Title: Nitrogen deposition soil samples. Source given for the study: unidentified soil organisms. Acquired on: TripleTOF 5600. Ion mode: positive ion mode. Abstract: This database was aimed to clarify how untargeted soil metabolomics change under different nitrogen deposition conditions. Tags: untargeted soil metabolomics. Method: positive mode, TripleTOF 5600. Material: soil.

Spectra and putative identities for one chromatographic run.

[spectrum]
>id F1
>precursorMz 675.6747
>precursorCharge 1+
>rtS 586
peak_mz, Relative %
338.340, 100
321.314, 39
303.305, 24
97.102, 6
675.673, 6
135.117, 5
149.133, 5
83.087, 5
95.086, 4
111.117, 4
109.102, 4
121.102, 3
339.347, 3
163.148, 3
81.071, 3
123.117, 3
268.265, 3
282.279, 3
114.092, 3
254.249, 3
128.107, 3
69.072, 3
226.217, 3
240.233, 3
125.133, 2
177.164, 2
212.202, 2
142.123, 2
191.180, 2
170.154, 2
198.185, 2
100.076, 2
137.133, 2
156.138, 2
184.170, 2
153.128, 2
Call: Composition C44H87N2O2+; not identified further. Estimated probability 0.98.
Peaks: 675.673 C44H87N2O2+ precursor; 338.340 C22H44NO+; 321.314 C22H41O+; 303.305 C22H39+; 149.133 C11H17+; 135.117 C10H15+; 111.117 C8H15+; 97.102 C7H13+; 95.086 C7H11+; 83.087 C6H11+

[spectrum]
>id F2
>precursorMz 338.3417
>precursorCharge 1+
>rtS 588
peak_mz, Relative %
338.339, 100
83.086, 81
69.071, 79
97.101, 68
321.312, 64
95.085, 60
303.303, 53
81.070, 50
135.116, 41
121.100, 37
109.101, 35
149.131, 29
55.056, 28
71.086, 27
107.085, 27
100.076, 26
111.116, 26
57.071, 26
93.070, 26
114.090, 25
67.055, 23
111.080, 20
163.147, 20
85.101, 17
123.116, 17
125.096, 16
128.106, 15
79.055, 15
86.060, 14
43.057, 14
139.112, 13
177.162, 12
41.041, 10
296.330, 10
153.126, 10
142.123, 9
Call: Composition C22H44NO+; not identified further. Class: Fatty Acyls. Estimated probability 1.00.
Peaks: 338.339 C22H44NO+ precursor; 321.312 C22H41O+; 303.303 C22H39+; 296.330 C20H42N+; 177.162 C13H21+; 163.147 C12H19+; 153.126 C10H17O+; 149.131 C11H17+; 142.123 C8H16NO+; 139.112 C9H15O+; 135.116 C10H15+; 128.106 C7H14NO+; 125.096 C8H13O+; 123.116 C9H15+; 121.100 C9H13+; 114.090 C6H12NO+; 111.116 C8H15+; 111.080 C7H11O+; 109.101 C8H13+; 107.085 C8H11+; 100.076 C5H10NO+; 97.101 C7H13+; 95.085 C7H11+; 93.070 C7H9+; 86.060 C4H8NO+; 85.101 C6H13+; 83.086 C6H11+; 81.070 C6H9+; 79.055 C6H7+; 71.086 C5H11+; 69.071 C5H9+; 67.055 C5H7+; 57.071 C4H9+

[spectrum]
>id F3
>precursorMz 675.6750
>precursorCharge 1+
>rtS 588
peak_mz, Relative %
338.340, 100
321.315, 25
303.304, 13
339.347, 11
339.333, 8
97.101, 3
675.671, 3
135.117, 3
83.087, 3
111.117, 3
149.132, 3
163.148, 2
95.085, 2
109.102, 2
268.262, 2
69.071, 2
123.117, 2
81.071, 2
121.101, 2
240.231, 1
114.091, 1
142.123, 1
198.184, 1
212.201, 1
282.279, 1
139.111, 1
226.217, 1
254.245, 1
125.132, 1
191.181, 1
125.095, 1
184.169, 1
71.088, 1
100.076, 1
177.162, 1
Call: Composition C44H87N2O2+; not identified further. Class: Fatty Acyls. Estimated probability 0.99.
Peaks: 675.671 C44H87N2O2+ precursor; 338.340 C22H44NO+; 321.315 C22H41O+; 303.304 C22H39+

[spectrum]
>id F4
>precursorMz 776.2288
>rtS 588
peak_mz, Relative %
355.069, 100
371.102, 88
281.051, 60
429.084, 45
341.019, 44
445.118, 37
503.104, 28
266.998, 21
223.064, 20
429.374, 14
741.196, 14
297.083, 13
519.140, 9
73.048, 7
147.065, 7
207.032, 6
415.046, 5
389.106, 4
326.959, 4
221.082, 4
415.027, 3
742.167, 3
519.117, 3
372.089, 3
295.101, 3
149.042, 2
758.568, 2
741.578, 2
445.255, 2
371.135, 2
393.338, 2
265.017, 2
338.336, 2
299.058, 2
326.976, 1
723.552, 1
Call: No confident match or formula.

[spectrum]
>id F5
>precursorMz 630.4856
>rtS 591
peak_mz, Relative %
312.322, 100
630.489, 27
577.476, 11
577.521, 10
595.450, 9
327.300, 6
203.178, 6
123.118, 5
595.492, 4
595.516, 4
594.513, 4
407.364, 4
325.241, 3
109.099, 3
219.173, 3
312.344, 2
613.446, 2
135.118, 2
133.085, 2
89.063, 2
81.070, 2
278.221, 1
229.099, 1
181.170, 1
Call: No annotation.

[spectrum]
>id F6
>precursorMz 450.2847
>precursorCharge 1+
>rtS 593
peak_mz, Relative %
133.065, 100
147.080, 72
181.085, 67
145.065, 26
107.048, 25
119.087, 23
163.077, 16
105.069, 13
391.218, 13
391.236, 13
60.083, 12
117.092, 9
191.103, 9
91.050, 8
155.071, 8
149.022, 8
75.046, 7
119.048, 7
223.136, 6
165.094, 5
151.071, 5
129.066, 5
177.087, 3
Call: Ion C25H40NO6+, likely [M+NH4]+ of C25H36O6; structure open. Class: Benzene and substituted derivatives. Estimated probability 0.96.
Peaks: 181.085 C10H13O3+; 155.071 C8H11O3+; 149.022 C8H5O3+; 147.080 C10H11O+; 145.065 C10H9O+; 133.065 C9H9O+; 119.048 C8H7O+; 117.092 C6H13O2+; 107.048 C7H7O+; 105.069 C8H9+

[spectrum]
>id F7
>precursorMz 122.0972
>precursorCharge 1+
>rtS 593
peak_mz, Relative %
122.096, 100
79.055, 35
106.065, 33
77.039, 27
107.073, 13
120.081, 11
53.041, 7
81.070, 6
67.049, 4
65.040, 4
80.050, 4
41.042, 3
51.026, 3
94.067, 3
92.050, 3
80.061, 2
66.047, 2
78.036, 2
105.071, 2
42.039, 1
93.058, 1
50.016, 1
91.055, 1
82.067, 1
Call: Ion C8H12N+, likely [M+H]+ of C8H11N; structure open. Class: Pyridines and derivatives. Estimated probability 0.99.
Ranked candidates for C8H11N [M+H]+: 2,4,6-Trimethylpyridine, Cc1cc(C)nc(C)c1 0.28; 2,3,6-trimethylpyridine, Cc1ccc(C)c(C)n1 0.06; 2,3,5-Trimethylpyridine, Cc1cnc(C)c(C)c1 0.04; something else 0.62
Peaks: 122.096 C8H12N+ precursor; 106.065 C7H8N+; 105.071 C8H9+; 94.067 C6H8N+; 92.050 C6H6N+; 81.070 C6H9+; 80.050 C5H6N+; 79.055 C6H7+; 77.039 C6H5+; 65.040 C5H5+

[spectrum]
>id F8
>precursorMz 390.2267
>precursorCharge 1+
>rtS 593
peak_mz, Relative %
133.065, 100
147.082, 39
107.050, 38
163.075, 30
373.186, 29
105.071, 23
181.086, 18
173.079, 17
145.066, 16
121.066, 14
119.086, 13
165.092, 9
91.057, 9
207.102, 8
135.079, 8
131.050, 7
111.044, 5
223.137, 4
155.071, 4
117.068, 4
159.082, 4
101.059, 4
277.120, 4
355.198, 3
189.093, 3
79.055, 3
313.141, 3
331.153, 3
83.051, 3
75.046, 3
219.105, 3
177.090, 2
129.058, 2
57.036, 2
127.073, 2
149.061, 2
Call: Composition C22H32NO5+; not identified further. Estimated probability 0.99.
Peaks: 207.102 C12H15O3+; 181.086 C10H13O3+; 165.092 C10H13O2+; 163.075 C10H11O2+; 155.071 C8H11O3+; 147.082 C10H11O+; 145.066 C10H9O+; 135.079 C9H11O+; 133.065 C9H9O+; 131.050 C9H7O+; 121.066 C8H9O+; 119.086 C9H11+; 111.044 C6H7O2+; 107.050 C7H7O+; 105.071 C8H9+

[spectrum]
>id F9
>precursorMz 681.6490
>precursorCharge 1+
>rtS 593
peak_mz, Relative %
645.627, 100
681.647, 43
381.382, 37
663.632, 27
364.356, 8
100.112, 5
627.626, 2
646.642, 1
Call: Ion C42H85N2O4+, likely [M+H]+ of C42H84N2O4; structure open. Class: Fatty Acyls. Estimated probability 0.98.
Ranked candidates for C42H84N2O4 [M+H]+: CCCCCCC(O)CCCCCCCCCCC(=O)NCCCCCCNC(=O)CCCCCCCCCCC(O)CCCCCC 0.46; CCCCCCCCC(O)CCCCCCCCC(=O)NCCCCCCNC(=O)CCCCCCCCC(O)CCCCCCCC 0.05; something else 0.49
Peaks: 681.647 C42H85N2O4+ precursor; 645.627 C42H81N2O2+; 381.382 C24H49N2O+; 364.356 C24H46NO+; 100.112 C6H14N+

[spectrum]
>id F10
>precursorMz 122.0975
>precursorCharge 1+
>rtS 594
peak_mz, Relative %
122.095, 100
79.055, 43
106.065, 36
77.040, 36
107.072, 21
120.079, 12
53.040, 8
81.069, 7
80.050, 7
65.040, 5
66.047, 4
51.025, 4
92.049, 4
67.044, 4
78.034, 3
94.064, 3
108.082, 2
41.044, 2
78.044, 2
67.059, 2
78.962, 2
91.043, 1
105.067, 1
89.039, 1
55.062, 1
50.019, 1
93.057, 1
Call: Ion C8H12N+, likely [M+H]+ of C8H11N; structure open. Class: Pyridines and derivatives. Estimated probability 0.98.
Ranked candidates for C8H11N [M+H]+: 2,4,6-Trimethylpyridine, Cc1cc(C)nc(C)c1 0.28; 2,3,6-trimethylpyridine, Cc1ccc(C)c(C)n1 0.06; 2,3,5-Trimethylpyridine, Cc1cnc(C)c(C)c1 0.04; something else 0.62
Peaks: 122.095 C8H12N+ precursor; 108.082 C7H10N+; 106.065 C7H8N+; 94.064 C6H8N+; 92.049 C6H6N+; 81.069 C6H9+; 80.050 C5H6N+; 79.055 C6H7+; 78.034 C5H4N+; 77.040 C6H5+; 65.040 C5H5+; 53.040 C4H5+

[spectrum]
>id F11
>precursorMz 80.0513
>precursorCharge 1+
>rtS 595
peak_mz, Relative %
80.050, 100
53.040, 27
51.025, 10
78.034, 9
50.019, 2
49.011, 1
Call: Composition C5H6N+; not identified further. Class: Pyridines and derivatives. Estimated probability 0.91.
Peaks: 80.050 C5H6N+ precursor; 53.040 C4H5+

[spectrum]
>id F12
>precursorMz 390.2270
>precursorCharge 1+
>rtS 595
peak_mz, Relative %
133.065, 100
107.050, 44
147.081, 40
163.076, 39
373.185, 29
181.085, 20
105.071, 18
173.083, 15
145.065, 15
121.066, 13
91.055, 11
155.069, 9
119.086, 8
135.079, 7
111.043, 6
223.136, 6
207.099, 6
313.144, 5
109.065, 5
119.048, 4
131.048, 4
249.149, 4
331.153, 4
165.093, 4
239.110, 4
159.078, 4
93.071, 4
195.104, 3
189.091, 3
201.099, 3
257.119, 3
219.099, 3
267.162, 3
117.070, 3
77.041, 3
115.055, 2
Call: Composition C22H32NO5+; not identified further. Estimated probability 0.99.
Peaks: 313.144 C19H21O4+; 181.085 C10H13O3+; 163.076 C10H11O2+; 155.069 C8H11O3+; 147.081 C10H11O+; 145.065 C10H9O+; 135.079 C9H11O+; 133.065 C9H9O+; 131.048 C9H7O+; 121.066 C8H9O+; 119.086 C9H11+; 119.048 C8H7O+; 111.043 C6H7O2+; 109.065 C7H9O+; 107.050 C7H7O+; 105.071 C8H9+; 91.055 C7H7+

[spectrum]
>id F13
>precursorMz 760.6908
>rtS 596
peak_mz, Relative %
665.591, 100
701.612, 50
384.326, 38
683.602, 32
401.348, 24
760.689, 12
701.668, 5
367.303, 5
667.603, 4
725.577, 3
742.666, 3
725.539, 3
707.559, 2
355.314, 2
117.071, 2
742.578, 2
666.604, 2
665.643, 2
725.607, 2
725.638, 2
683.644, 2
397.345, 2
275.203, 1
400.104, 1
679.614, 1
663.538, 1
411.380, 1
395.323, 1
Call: No annotation.

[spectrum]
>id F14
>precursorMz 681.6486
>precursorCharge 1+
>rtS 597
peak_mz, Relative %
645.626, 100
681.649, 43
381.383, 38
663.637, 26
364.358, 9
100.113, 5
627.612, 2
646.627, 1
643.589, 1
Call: Ion C42H85N2O4+, likely [M+H]+ of C42H84N2O4; structure open. Class: Fatty Acyls. Estimated probability 0.98.
Ranked candidates for C42H84N2O4 [M+H]+: CCCCCCC(O)CCCCCCCCCCC(=O)NCCCCCCNC(=O)CCCCCCCCCCC(O)CCCCCC 0.46; CCCCCCCCC(O)CCCCCCCCC(=O)NCCCCCCNC(=O)CCCCCCCCC(O)CCCCCCCC 0.05; something else 0.49
Peaks: 681.649 C42H85N2O4+ precursor; 663.637 C42H83N2O3+; 645.626 C42H81N2O2+; 381.383 C24H49N2O+; 364.358 C24H46NO+; 100.113 C6H14N+

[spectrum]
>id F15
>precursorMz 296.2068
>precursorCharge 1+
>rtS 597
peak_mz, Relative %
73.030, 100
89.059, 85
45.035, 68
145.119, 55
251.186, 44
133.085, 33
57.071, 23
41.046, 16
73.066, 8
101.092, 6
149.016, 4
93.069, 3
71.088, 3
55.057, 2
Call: Ion C13H30NO6+, likely [M+NH4]+ of C13H26O6; structure open. Estimated probability 0.91.
Ranked candidates for C13H26O6 [M+NH4]+: CCCCOCCOCCOCCOCCOC=O (in silico) 0.22; something else 0.78
Peaks: 251.186 C12H27O5+; 133.085 C6H13O3+; 89.059 C4H9O2+; 73.066 C4H9O+; 73.030 C3H5O2+; 57.071 C4H9+

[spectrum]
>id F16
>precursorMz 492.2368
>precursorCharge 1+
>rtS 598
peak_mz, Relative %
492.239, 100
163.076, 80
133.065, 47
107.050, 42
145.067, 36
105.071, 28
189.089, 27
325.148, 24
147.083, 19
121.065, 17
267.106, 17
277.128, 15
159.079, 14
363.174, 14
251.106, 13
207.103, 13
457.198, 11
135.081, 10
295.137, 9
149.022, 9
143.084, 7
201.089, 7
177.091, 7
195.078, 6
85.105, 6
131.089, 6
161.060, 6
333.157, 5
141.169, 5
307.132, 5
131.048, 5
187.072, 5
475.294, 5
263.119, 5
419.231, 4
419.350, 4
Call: Composition C29H34NO6+; not identified further. Estimated probability 0.99.
Peaks: 492.239 C29H34NO6+ precursor; 457.198 C29H29O5+; 363.174 C27H23O+; 307.132 C20H19O3+; 251.106 C17H15O2+; 207.103 C12H15O3+; 177.091 C11H13O2+; 163.076 C10H11O2+; 161.060 C10H9O2+; 159.079 C11H11O+; 143.084 C11H11+; 135.081 C9H11O+; 133.065 C9H9O+; 131.048 C9H7O+; 121.065 C8H9O+; 107.050 C7H7O+; 105.071 C8H9+

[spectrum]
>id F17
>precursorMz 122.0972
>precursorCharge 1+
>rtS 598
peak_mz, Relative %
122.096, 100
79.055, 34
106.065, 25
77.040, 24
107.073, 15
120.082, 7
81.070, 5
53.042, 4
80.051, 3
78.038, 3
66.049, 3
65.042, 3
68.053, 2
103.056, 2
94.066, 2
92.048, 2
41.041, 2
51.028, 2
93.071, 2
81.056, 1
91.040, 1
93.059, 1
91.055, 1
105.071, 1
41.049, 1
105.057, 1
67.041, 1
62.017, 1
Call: Ion C8H12N+, likely [M+H]+ of C8H11N; structure open. Class: Pyridines and derivatives. Estimated probability 0.98.
Ranked candidates for C8H11N [M+H]+: 2,4,6-Trimethylpyridine, Cc1cc(C)nc(C)c1 0.28; 2,3,6-trimethylpyridine, Cc1ccc(C)c(C)n1 0.06; 2,3,5-Trimethylpyridine, Cc1cnc(C)c(C)c1 0.04; something else 0.62
Peaks: 122.096 C8H12N+ precursor; 106.065 C7H8N+; 94.066 C6H8N+; 93.071 C7H9+; 92.048 C6H6N+; 81.070 C6H9+; 79.055 C6H7+; 77.040 C6H5+

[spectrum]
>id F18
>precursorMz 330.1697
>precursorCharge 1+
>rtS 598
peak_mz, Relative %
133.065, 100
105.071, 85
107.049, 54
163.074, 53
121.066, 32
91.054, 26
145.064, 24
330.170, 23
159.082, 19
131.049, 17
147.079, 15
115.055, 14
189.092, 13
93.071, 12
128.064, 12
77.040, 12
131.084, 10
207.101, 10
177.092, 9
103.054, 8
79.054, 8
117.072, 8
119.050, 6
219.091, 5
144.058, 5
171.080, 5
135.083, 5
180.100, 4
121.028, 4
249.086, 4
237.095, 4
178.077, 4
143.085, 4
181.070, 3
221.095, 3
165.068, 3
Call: C19H20O4, [M+NH4]+: 2,2`-{Methylenebis[(4,1-phenylene)oxymethylene]}bis(oxirane) or an isomer (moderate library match). C(c1ccc(OCC2CO2)cc1)c1ccc(OCC2CO2)cc1.
Peaks: 330.170 C19H24NO4+ precursor; 221.095 C16H13O+; 189.092 C12H13O2+; 171.080 C12H11O+; 165.068 C13H9+; 159.082 C11H11O+; 147.079 C10H11O+; 145.064 C10H9O+; 143.085 C11H11+; 133.065 C9H9O+; 121.066 C8H9O+; 115.055 C9H7+; 107.049 C7H7O+; 103.054 C8H7+; 93.071 C7H9+; 91.054 C7H7+; 79.054 C6H7+; 77.040 C6H5+
